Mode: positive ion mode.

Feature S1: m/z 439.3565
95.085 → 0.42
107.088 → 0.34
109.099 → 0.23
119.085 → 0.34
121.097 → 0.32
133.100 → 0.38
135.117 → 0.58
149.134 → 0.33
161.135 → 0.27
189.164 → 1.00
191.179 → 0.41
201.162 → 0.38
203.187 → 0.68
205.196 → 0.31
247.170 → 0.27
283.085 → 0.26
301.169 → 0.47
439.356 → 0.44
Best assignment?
Composition C30H47O2+; not identified further. RT 3.5 min.

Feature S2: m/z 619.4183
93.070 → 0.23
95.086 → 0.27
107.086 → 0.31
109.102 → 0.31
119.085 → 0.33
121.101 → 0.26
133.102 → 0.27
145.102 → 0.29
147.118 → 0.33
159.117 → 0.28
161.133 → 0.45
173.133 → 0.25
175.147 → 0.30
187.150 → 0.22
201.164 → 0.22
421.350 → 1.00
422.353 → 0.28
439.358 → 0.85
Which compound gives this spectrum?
Composition C36H59O8+; not identified further. RT 3.0 min.

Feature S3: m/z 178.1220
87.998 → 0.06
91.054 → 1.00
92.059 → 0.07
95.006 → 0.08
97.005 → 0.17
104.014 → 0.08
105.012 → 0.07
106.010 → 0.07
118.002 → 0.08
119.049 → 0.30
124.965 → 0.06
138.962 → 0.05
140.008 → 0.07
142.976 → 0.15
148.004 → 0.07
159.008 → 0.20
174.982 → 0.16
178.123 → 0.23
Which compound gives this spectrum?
Composition C11H16NO+; not identified further. RT 1.7 min.

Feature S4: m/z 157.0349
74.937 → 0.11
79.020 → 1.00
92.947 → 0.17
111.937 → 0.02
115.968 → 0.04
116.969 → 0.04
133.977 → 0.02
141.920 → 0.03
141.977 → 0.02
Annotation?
Composition C4H13O2S2+; not identified further. RT 6.1 min.

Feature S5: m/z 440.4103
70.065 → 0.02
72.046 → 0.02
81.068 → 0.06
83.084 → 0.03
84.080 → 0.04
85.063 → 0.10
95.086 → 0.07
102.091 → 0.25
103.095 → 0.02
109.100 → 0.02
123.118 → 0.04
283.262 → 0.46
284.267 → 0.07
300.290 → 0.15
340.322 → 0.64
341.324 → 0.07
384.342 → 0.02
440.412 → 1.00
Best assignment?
C27H54NO3+; most likely C27H53NO3 as [M+H]+. No structure assigned. RT 4.1 min.
Ranked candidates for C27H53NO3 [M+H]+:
  CCCCCCCCCCCCCCCC(=O)OCCN1C(C)(C)CC(O)CC1(C)C (in silico) (0.20)
  other (0.80)

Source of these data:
Mass spectrometer: Maxis II HD Bruker q-TOF
Run type: standard
Data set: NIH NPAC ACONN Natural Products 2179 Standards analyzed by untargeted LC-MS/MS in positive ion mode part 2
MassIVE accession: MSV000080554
